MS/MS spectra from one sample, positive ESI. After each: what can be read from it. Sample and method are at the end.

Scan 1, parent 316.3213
{"mz": [316.3214, 106.0867, 88.0764, 70.0656, 57.0707, 71.0862, 298.3092, 135.1591, 102.0923, 305.2598], "relInt": [1000, 175, 147, 60, 53, 45, 40, 26, 26, 22], "ion": ["precursor", "", "", "", "C4H9+", "C5H11+", "", "", "", ""]}
-> Composition C19H42NO2+; not identified further. (p = 1.00). Elutes at 517 s.

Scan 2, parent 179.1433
{"mz": [95.0497, 179.1431, 123.0808, 67.0549, 109.0652, 155.9335, 95.0861, 81.0705, 137.0962, 137.9231], "relInt": [1000, 874, 297, 244, 179, 157, 124, 89, 85, 77], "ion": ["C6H7O+ loss of C6H12", "precursor", "C8H11O+ loss of C4H8", "C5H7+", "C7H9O+ loss of C5H10", "", "C7H11+ loss of C5H8O", "C6H9+ loss of C6H10O", "C9H13O+ loss of C3H6", ""]}
-> Composition C12H19O+; not identified further. (p = 1.00). Elutes at 527 s.

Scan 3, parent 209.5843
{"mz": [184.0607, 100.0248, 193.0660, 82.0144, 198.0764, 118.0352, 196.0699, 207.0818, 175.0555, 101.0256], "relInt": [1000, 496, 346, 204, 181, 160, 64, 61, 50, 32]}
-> Unknown. Elutes at 542 s.

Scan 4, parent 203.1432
{"mz": [203.1431, 69.0705, 157.1012, 159.1169, 95.0496, 119.0857, 185.1325, 145.1012, 143.0856, 105.0702], "relInt": [1000, 552, 494, 398, 361, 344, 331, 293, 279, 252], "ion": ["precursor", "C5H9+", "C12H13+ loss of C2H6O", "C12H15+ loss of C2H4O", "C6H7O+", "C9H11+ loss of C5H8O", "C14H17+ loss of H2O", "C11H13+ loss of C3H6O", "C11H11+ loss of C3H8O", "C8H9+ loss of C6H10O"]}
-> Composition C14H19O+; not identified further. (p = 1.00). Elutes at 574 s.

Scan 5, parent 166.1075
{"mz": [166.1076, 118.0865, 142.9668, 115.9644, 56.0503, 116.9730, 74.0608, 84.9602, 133.9747, 58.0658], "relInt": [1000, 881, 210, 147, 96, 74, 73, 72, 61, 50], "ion": ["precursor", "C5H12NO2+ loss of CH4O2", "", "", "C3H6N+", "", "C3H8NO+ loss of C3H8O3", "", "", "C3H8N+"]}
-> Composition C6H16NO4+; not identified further. (p = 0.93). Elutes at 496 s.
Possible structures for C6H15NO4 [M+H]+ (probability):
- 2-hydroxy-N,N-bis(2-hydroxyethyl)ethanamine oxide, [O-][N+](CCO)(CCO)CCO: 0.48
- none of these: 0.52

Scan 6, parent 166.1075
{"mz": [166.1076, 118.0865, 142.9671, 115.9643, 116.9723, 56.0501, 74.0605, 122.0815, 133.9747, 102.0219], "relInt": [1000, 795, 233, 209, 82, 76, 69, 68, 67, 64], "ion": ["precursor", "C5H12NO2+ loss of CH4O2", "", "", "", "C3H6N+", "C3H8NO+ loss of C3H8O3", "C4H12NO3+ loss of C2H4O", "", ""]}
-> Composition C6H16NO4+; not identified further. (p = 0.93). Elutes at 548 s.
Possible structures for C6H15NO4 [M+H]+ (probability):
- 2-hydroxy-N,N-bis(2-hydroxyethyl)ethanamine oxide, [O-][N+](CCO)(CCO)CCO: 0.48
- none of these: 0.52

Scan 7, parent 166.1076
{"mz": [166.1077, 118.0866, 142.9670, 115.9644, 116.9721, 84.9601, 74.0606, 56.0502, 133.9747, 122.0814], "relInt": [1000, 808, 225, 159, 78, 78, 75, 73, 72, 61], "ion": ["precursor", "C5H12NO2+ loss of CH4O2", "", "", "", "", "C3H8NO+ loss of C3H8O3", "C3H6N+", "", "C4H12NO3+ loss of C2H4O"]}
-> Composition C6H16NO4+; not identified further. (p = 0.93). Elutes at 523 s.
Possible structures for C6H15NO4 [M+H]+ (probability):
- 2-hydroxy-N,N-bis(2-hydroxyethyl)ethanamine oxide, [O-][N+](CCO)(CCO)CCO: 0.48
- none of these: 0.52

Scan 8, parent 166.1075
{"mz": [166.1075, 118.0865, 142.9671, 115.9644, 74.0606, 56.0502, 116.9724, 84.9603, 122.0814, 58.0657], "relInt": [1000, 859, 187, 132, 97, 79, 73, 70, 63, 53], "ion": ["precursor", "C5H12NO2+ loss of CH4O2", "", "", "C3H8NO+ loss of C3H8O3", "C3H6N+", "", "", "C4H12NO3+ loss of C2H4O", "C3H8N+"]}
-> Composition C6H16NO4+; not identified further. (p = 0.93). Elutes at 507 s.
Possible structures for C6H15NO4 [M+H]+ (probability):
- 2-hydroxy-N,N-bis(2-hydroxyethyl)ethanamine oxide, [O-][N+](CCO)(CCO)CCO: 0.48
- none of these: 0.52

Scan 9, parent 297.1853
{"mz": [297.1846, 145.1015, 251.1805, 195.1169, 236.1561, 282.1616, 219.0432, 93.0703, 209.1334, 131.0859], "relInt": [1000, 775, 329, 282, 262, 262, 126, 117, 109, 92], "ion": ["precursor", "C11H13+", "C19H23+ loss of CH2O2", "C15H15+", "C18H20+•", "C19H22O2+•", "", "C7H9+", "C16H17+ loss of C4H8O2", "C10H11+"]}
-> Composition C20H25O2+; not identified further. Likely class: Prenol lipids. (p = 1.00). Elutes at 528 s.

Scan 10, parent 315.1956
{"mz": [315.1963, 159.1169, 213.1636, 257.1539, 259.1689, 211.1485, 241.1945, 171.1166, 269.1893, 157.1010], "relInt": [1000, 919, 803, 716, 681, 583, 426, 416, 402, 296], "ion": ["precursor", "C12H15+", "C16H21+", "C17H21O2+ loss of C3H6O", "", "C16H19+", "", "C13H15+", "", "C12H13+"]}
-> Composition C20H27O3+; not identified further. (p = 1.00). Elutes at 512 s.

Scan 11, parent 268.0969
{"mz": [268.0969, 212.1072, 184.1119, 240.1013, 67.0263, 80.9481, 67.0223, 57.0705, 196.1120, 69.0707], "relInt": [1000, 195, 76, 13, 8, 6, 6, 6, 5, 5], "ion": ["precursor", "C14H14NO+ loss of C2O2", "C13H14N+ loss of C3O3", "", "", "", "", "", "", ""]}
-> Composition C16H14NO3+; not identified further. Likely class: Coumarins and derivatives. (p = 0.99). Elutes at 578 s.
Possible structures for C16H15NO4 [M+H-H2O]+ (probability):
- Coumarin 343, O=C(O)c1cc2cc3c4c(c2oc1=O)CCCN4CCC3: 0.30
- none of these: 0.70

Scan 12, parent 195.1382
{"mz": [195.1378, 109.1015, 95.0858, 149.1326, 121.1014, 139.0753, 93.0704, 177.1271, 69.0705, 101.0601], "relInt": [1000, 394, 305, 278, 223, 214, 197, 186, 143, 124], "ion": ["precursor", "C8H13+ loss of C4H6O2", "C7H11+", "C11H17+ loss of CH2O2", "C9H13+ loss of C3H6O2", "C8H11O2+ loss of C4H8", "C7H9+", "C12H17O+ loss of H2O", "C5H9+", "C5H9O2+ loss of C7H10"]}
-> Composition C12H19O2+; not identified further. (p = 1.00). Elutes at 500 s.

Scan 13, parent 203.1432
{"mz": [203.1431, 69.0705, 157.1012, 159.1169, 95.0496, 119.0857, 185.1325, 143.0856, 145.1012, 105.0702], "relInt": [1000, 582, 477, 399, 358, 354, 313, 278, 274, 252], "ion": ["precursor", "C5H9+", "C12H13+ loss of C2H6O", "C12H15+ loss of C2H4O", "C6H7O+", "C9H11+ loss of C5H8O", "C14H17+ loss of H2O", "C11H11+ loss of C3H8O", "C11H13+ loss of C3H6O", "C8H9+ loss of C6H10O"]}
-> Composition C14H19O+; not identified further. (p = 1.00). Elutes at 579 s.

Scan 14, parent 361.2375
{"mz": [361.2375, 331.2269, 229.1587, 297.2220, 285.2207, 135.1170, 315.2325, 275.1637, 215.1433, 163.1118], "relInt": [1000, 249, 237, 138, 117, 107, 105, 102, 87, 83], "ion": ["precursor", "C21H31O3+ loss of CH2O", "C16H21O+", "C21H29O+ loss of CH2O2 + H2O", "", "C10H15+", "C21H31O2+ loss of CH2O2", "", "C15H19O+", "C11H15O+"]}
-> Composition C22H33O4+; not identified further. (p = 1.00). Elutes at 509 s.

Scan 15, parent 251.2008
{"mz": [57.0706, 127.1119, 204.9292, 233.1906, 109.1018, 79.0550, 227.9455, 109.0653, 251.2018, 81.0706], "relInt": [1000, 444, 418, 217, 203, 199, 182, 176, 166, 159], "ion": ["C4H9+", "C8H15O+", "", "C16H25O+ loss of H2O", "C8H13+", "C6H7+", "", "C7H9O+", "precursor", "C6H9+"]}
-> Composition C16H27O2+; not identified further. (p = 1.00). Elutes at 519 s.

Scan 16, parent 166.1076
{"mz": [166.1077, 118.0866, 142.9671, 115.9645, 74.0607, 84.9602, 116.9723, 56.0503, 58.0658, 133.9748], "relInt": [1000, 840, 177, 151, 85, 79, 78, 76, 76, 52], "ion": ["precursor", "C5H12NO2+ loss of CH4O2", "", "", "C3H8NO+ loss of C3H8O3", "", "", "C3H6N+", "C3H8N+", ""]}
-> Composition C6H16NO4+; not identified further. (p = 0.93). Elutes at 529 s.
Possible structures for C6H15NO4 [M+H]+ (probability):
- 2-hydroxy-N,N-bis(2-hydroxyethyl)ethanamine oxide, [O-][N+](CCO)(CCO)CCO: 0.48
- none of these: 0.52

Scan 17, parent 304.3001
{"mz": [304.3003, 91.0548, 212.2373, 58.0659, 221.1133, 226.8937, 115.1016, 115.8600, 119.1623], "relInt": [1000, 918, 335, 275, 89, 79, 34, 32, 31], "ion": ["precursor", "C7H7+", "C14H30N+ loss of C7H8", "C3H8N+", "", "", "", "", ""]}
-> [M]+ of C21H38N: Benzododecinium, CCCCCCCCCCCC[N+](C)(C)Cc1ccccc1, or an isomer much like it. Likely class: Benzene and substituted derivatives. (p = 0.96). Elutes at 536 s.
Possible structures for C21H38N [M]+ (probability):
- Benzododecinium, CCCCCCCCCCCC[N+](C)(C)Cc1ccccc1: 0.96
- none of these: 0.04

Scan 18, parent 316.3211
{"mz": [316.3210, 106.0867, 88.0762, 57.0706, 70.0658, 71.0861, 298.3123, 270.7881, 214.1678, 85.1015], "relInt": [1000, 256, 151, 74, 72, 63, 35, 34, 32, 27], "ion": ["precursor", "", "", "C4H9+", "", "C5H11+", "C19H40NO+ loss of H2O", "", "", "C6H13+"]}
-> Composition C19H42NO2+; not identified further. (p = 1.00). Elutes at 511 s.

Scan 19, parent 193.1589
{"mz": [193.1589, 123.0806, 175.1483, 95.0860, 81.0705, 109.1016, 135.1170, 137.0962, 119.0858, 107.0858], "relInt": [1000, 261, 226, 201, 175, 174, 168, 134, 123, 100], "ion": ["precursor", "C8H11O+ loss of C5H10", "C13H19+ loss of H2O", "C7H11+ loss of C6H10O", "C6H9+", "C8H13+ loss of C5H8O", "C10H15+ loss of C3H6O", "C9H13O+ loss of C4H8", "C9H11+ loss of C4H10O", "C8H11+ loss of C5H10O"]}
-> Level 3: related to the [M+H-2H2O]+ ion of 12-Hydroxy lauric acid, O=C(O)CCCCCCCCCCCO, with +C (+12.0000 Da). Ion formula C13H21O+. The scaffold is a hypothesis. Elutes at 566 s.

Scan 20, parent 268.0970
{"mz": [268.0969, 212.1072, 184.1122, 240.1013, 67.0224, 95.0861], "relInt": [1000, 176, 59, 11, 7, 5], "ion": ["precursor", "C14H14NO+ loss of C2O2", "C13H14N+ loss of C3O3", "", "", ""]}
-> Composition C16H14NO3+; not identified further. (p = 1.00). Elutes at 561 s.
Possible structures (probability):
- Coumarin 343, O=C(O)c1cc2cc3c4c(c2oc1=O)CCCN4CCC3 as [M+H-H2O]+: 0.30
- Cc1cc(=O)oc2c1c(=O)n1c3c(cccc23)CCC1 as [M+H]+: 0.04
- none of these: 0.66

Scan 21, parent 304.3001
{"mz": [91.0548, 304.3000, 212.2375, 58.0659, 226.8934, 208.8829], "relInt": [1000, 977, 397, 321, 48, 27], "ion": ["C7H7+", "precursor", "C14H30N+ loss of C7H8", "C3H8N+", "", ""]}
-> [M]+ of C21H38N: Benzododecinium, CCCCCCCCCCCC[N+](C)(C)Cc1ccccc1, or an isomer much like it. Likely class: Benzene and substituted derivatives. (p = 0.97). Elutes at 524 s.
Possible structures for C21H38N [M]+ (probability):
- Benzododecinium, CCCCCCCCCCCC[N+](C)(C)Cc1ccccc1: 0.97
- none of these: 0.03

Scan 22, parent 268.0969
{"mz": [268.0968, 212.1071, 184.1121, 240.1015, 67.0222, 67.0259, 81.0708], "relInt": [1000, 209, 66, 15, 10, 7, 7], "ion": ["precursor", "C14H14NO+ loss of C2O2", "C13H14N+ loss of C3O3", "", "", "", ""]}
-> Composition C16H14NO3+; not identified further. Likely class: Coumarins and derivatives. (p = 0.99). Elutes at 567 s.
Possible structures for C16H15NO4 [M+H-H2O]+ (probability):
- Coumarin 343, O=C(O)c1cc2cc3c4c(c2oc1=O)CCCN4CCC3: 0.30
- none of these: 0.70

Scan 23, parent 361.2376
{"mz": [361.2376, 315.2322, 297.2217, 233.1543, 303.3169, 215.1442, 315.1950, 133.1007, 107.0860, 109.1015], "relInt": [1000, 996, 231, 155, 102, 97, 95, 91, 90, 89], "ion": ["precursor", "C21H31O2+ loss of CH2O2", "C21H29O+ loss of CH2O2 + H2O", "C15H21O2+", "", "C15H19O+", "", "C10H13+", "C8H11+", "C8H13+"]}
-> Likely formula C22H32O4 ([M+H]+, ion C22H33O4+). (p = 0.84). Elutes at 534 s.
Possible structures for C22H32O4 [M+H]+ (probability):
- CC(C(=O)O)C1CCC2C3CCC4CC5CCC4(C)C3(O5)C(=O)CC12C: 0.07
- CC(C(=O)O)C1CCC2C3CCC4CC(=O)CCC4(C)C3C(=O)CC12C: 0.05
- none of these: 0.88

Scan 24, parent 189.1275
{"mz": [189.1275, 171.1170, 147.1168, 133.1012, 119.0860, 143.0854, 119.0493, 156.0933, 105.0700, 168.0559], "relInt": [1000, 152, 106, 92, 86, 71, 54, 53, 47, 45], "ion": ["precursor", "C13H15+ loss of H2O", "C11H15+ loss of C2H2O", "C10H13+ loss of C3H4O", "C9H11+ loss of C4H6O", "C11H11+ loss of C2H6O", "C8H7O+ loss of C5H10", "C12H12+•", "C8H9+ loss of C5H8O", ""]}
-> Composition C13H17O+; not identified further. (p = 1.00). Elutes at 564 s.

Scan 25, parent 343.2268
{"mz": [169.1012, 297.2212, 225.1638, 177.1275, 241.1587, 279.2108, 223.1482, 183.1169, 325.2161, 73.0654], "relInt": [1000, 966, 842, 365, 244, 243, 213, 191, 169, 157], "ion": ["C13H13+", "", "C17H21+", "C12H17O+", "C17H21O+", "C21H27+ loss of CH2O2 + H2O", "C17H19+", "C14H15+", "", "C4H9O+"]}
-> Composition C22H31O3+; not identified further. (p = 1.00). Elutes at 575 s.

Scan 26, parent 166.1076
{"mz": [166.1076, 118.0865, 142.9670, 115.9645, 56.0502, 116.9724, 74.0606, 84.9604, 58.0658, 133.9747], "relInt": [1000, 762, 216, 197, 93, 89, 81, 66, 62, 49], "ion": ["precursor", "C5H12NO2+ loss of CH4O2", "", "", "C3H6N+", "", "C3H8NO+ loss of C3H8O3", "", "C3H8N+", ""]}
-> Composition C6H16NO4+; not identified further. (p = 0.93). Elutes at 518 s.
Possible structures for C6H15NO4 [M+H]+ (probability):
- 2-hydroxy-N,N-bis(2-hydroxyethyl)ethanamine oxide, [O-][N+](CCO)(CCO)CCO: 0.48
- none of these: 0.52

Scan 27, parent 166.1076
{"mz": [166.1076, 118.0866, 142.9669, 115.9643, 116.9725, 74.0608, 56.0502, 84.9602, 58.0658, 133.9748], "relInt": [1000, 812, 223, 157, 92, 82, 80, 67, 62, 51], "ion": ["precursor", "C5H12NO2+ loss of CH4O2", "", "", "", "C3H8NO+ loss of C3H8O3", "C3H6N+", "", "C3H8N+", ""]}
-> Composition C6H16NO4+; not identified further. (p = 0.93). Elutes at 534 s.
Possible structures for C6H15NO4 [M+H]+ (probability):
- 2-hydroxy-N,N-bis(2-hydroxyethyl)ethanamine oxide, [O-][N+](CCO)(CCO)CCO: 0.48
- none of these: 0.52

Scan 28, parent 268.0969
{"mz": [268.0965, 212.1069, 184.1121, 240.1019, 67.0220, 196.1121], "relInt": [1000, 213, 80, 15, 10, 6], "ion": ["precursor", "C14H14NO+ loss of C2O2", "C13H14N+ loss of C3O3", "C15H14NO2+ loss of CO", "", ""]}
-> Composition C16H14NO3+; not identified further. Likely class: Coumarins and derivatives. (p = 1.00). Elutes at 539 s.
Possible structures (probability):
- Coumarin 343, O=C(O)c1cc2cc3c4c(c2oc1=O)CCCN4CCC3 as [M+H-H2O]+: 0.30
- Cc1cc(=O)oc2c1c(=O)n1c3c(cccc23)CCC1 as [M+H]+: 0.04
- none of these: 0.66

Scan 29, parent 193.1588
{"mz": [137.0962, 193.1587, 109.1015, 95.0860, 107.0859, 119.0858, 93.0704, 69.0705, 57.0706, 175.1481], "relInt": [1000, 953, 414, 239, 223, 187, 128, 121, 118, 110], "ion": ["C9H13O+ loss of C4H8", "precursor", "C8H13+ loss of C5H8O", "C7H11+ loss of C6H10O", "C8H11+ loss of C5H10O", "C9H11+ loss of C4H10O", "C7H9+", "C5H9+", "C4H9+", "C13H19+ loss of H2O"]}
-> Likely formula C13H20O ([M+H]+, ion C13H21O+). (p = 0.80). Elutes at 580 s.
Possible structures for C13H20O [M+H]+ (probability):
- beta-ionone, CC(=O)C=CC1=C(C)CCCC1(C)C: 0.29
- 2-methyl-3-(2,6,6-trimethylcyclohex-2-en-1-yl)prop-2-enal, CC(C=O)=CC1C(C)=CCCC1(C)C: 0.04
- 3a,6-dimethyl-6a-propan-2-yl-3,4-dihydro-1H-pentalen-2-one, CC1=CCC2(C)CC(=O)CC12C(C)C: 0.04
- CC(C)=C1CCC2(C)CC(=O)CC12C: 0.03
- none of these: 0.60

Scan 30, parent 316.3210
{"mz": [316.3210, 106.0867, 88.0762, 57.0706, 70.0658, 71.0860, 85.1018, 298.3081, 290.9959, 87.9800], "relInt": [1000, 398, 232, 150, 111, 93, 54, 14, 12, 12], "ion": ["precursor", "", "", "C4H9+", "", "C5H11+", "C6H13+", "", "", ""]}
-> Composition C19H42NO2+; not identified further. (p = 1.00). Elutes at 499 s.

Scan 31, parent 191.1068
{"mz": [173.0963, 191.1066, 167.9774, 139.9823, 145.1014, 116.9666, 109.0653, 154.9691, 80.9458, 135.1169], "relInt": [1000, 586, 541, 421, 295, 250, 104, 98, 65, 64], "ion": ["C12H13O+ loss of H2O", "precursor", "", "", "C11H13+ loss of CH2O2", "", "C7H9O+ loss of C5H6O", "", "", "C10H15+ loss of C2O2"]}
-> Composition C12H15O2+; not identified further. (p = 1.00). Elutes at 506 s.
Possible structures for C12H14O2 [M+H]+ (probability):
- Ligustilide, CCCC=C1OC(=O)C2=C1CCC=C2: 0.14
- none of these: 0.86

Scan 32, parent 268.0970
{"mz": [268.0968, 212.1069, 184.1122, 218.9750, 218.9505, 240.1024, 80.9481, 67.0226, 253.1561], "relInt": [1000, 200, 71, 13, 13, 11, 10, 8, 8], "ion": ["precursor", "C14H14NO+ loss of C2O2", "C13H14N+ loss of C3O3", "", "", "C15H14NO2+ loss of CO", "", "", ""]}
-> Composition C16H14NO3+; not identified further. Likely class: Coumarins and derivatives. (p = 1.00). Elutes at 572 s.
Possible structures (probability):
- Coumarin 343, O=C(O)c1cc2cc3c4c(c2oc1=O)CCCN4CCC3 as [M+H-H2O]+: 0.30
- Cc1cc(=O)oc2c1c(=O)n1c3c(cccc23)CCC1 as [M+H]+: 0.04
- none of these: 0.66

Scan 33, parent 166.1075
{"mz": [166.1076, 118.0866, 142.9670, 115.9645, 56.0502, 74.0607, 84.9602, 116.9721, 122.0815, 133.9744], "relInt": [1000, 806, 213, 193, 103, 90, 78, 65, 60, 60], "ion": ["precursor", "C5H12NO2+ loss of CH4O2", "", "", "C3H6N+", "C3H8NO+ loss of C3H8O3", "", "", "C4H12NO3+ loss of C2H4O", ""]}
-> Composition C6H16NO4+; not identified further. (p = 0.93). Elutes at 513 s.
Possible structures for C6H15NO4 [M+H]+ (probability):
- 2-hydroxy-N,N-bis(2-hydroxyethyl)ethanamine oxide, [O-][N+](CCO)(CCO)CCO: 0.48
- none of these: 0.52

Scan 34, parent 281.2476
{"mz": [69.0705, 83.0861, 57.0706, 95.0860, 97.1017, 81.0704, 55.0549, 67.0549, 109.1016, 133.1015], "relInt": [1000, 759, 647, 580, 563, 490, 434, 334, 316, 230], "ion": ["C5H9+", "C6H11+", "C4H9+", "C7H11+", "C7H13+", "C6H9+", "C4H7+", "C5H7+", "C8H13+", "C10H13+"]}
-> Composition C18H33O2+; not identified further. Likely class: Fatty Acyls. (p = 1.00). Elutes at 566 s.

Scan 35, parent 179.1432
{"mz": [179.1432, 135.1170, 95.0860, 137.0963, 137.1326, 109.1015, 121.1015, 155.9336, 119.0857, 123.0807], "relInt": [1000, 561, 371, 327, 314, 250, 249, 182, 175, 169], "ion": ["precursor", "C10H15+ loss of C2H4O", "C7H11+ loss of C5H8O", "C9H13O+ loss of C3H6", "C10H17+ loss of C2H2O", "C8H13+ loss of C4H6O", "C9H13+ loss of C3H6O", "", "C9H11+ loss of C3H8O", "C8H11O+ loss of C4H8"]}
-> Likely formula C12H18O ([M+H]+, ion C12H19O+). (p = 0.74). Elutes at 555 s.

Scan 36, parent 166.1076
{"mz": [166.1076, 118.0866, 142.9667, 115.9644, 74.0607, 56.0501, 84.9603, 133.9749, 116.9725, 58.0658], "relInt": [1000, 874, 242, 174, 84, 81, 72, 71, 55, 51], "ion": ["precursor", "C5H12NO2+ loss of CH4O2", "", "", "C3H8NO+ loss of C3H8O3", "C3H6N+", "", "", "", "C3H8N+"]}
-> Composition C6H16NO4+; not identified further. (p = 0.93). Elutes at 502 s.
Possible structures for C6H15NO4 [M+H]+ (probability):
- 2-hydroxy-N,N-bis(2-hydroxyethyl)ethanamine oxide, [O-][N+](CCO)(CCO)CCO: 0.48
- none of these: 0.52

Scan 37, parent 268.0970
{"mz": [268.0968, 212.1071, 184.1123, 240.1016, 67.0221, 221.9040], "relInt": [1000, 186, 64, 15, 10, 5], "ion": ["precursor", "C14H14NO+ loss of C2O2", "C13H14N+ loss of C3O3", "", "", ""]}
-> Composition C16H14NO3+; not identified further. Likely class: Coumarins and derivatives. (p = 1.00). Elutes at 556 s.
Possible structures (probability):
- Coumarin 343, O=C(O)c1cc2cc3c4c(c2oc1=O)CCCN4CCC3 as [M+H-H2O]+: 0.30
- Cc1cc(=O)oc2c1c(=O)n1c3c(cccc23)CCC1 as [M+H]+: 0.04
- none of these: 0.66

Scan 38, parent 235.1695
{"mz": [235.1693, 57.0705, 179.1067, 121.1010, 73.0290, 149.0960, 83.0497, 107.0861, 71.0497, 218.1123], "relInt": [1000, 228, 222, 126, 74, 72, 68, 66, 65, 64], "ion": ["precursor", "C4H9+", "C11H15O2+ loss of C4H8", "C9H13+", "C3H5O2+", "C10H13O+ loss of C5H10O", "C5H7O+", "C8H11+", "C4H7O+", ""]}
-> Composition C15H23O2+; not identified further. (p = 0.99). Elutes at 525 s.

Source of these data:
Mass spectrometer: Q Exactive HF
Preparation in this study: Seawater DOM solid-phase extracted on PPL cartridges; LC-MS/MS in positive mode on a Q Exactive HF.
Sample metadata: method: LC-MS/MS positive mode, Q Exactive HF; run type: pooled QC
Data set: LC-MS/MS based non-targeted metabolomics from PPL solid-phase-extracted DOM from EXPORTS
Tags: DOM, LC-MS/MS
Repository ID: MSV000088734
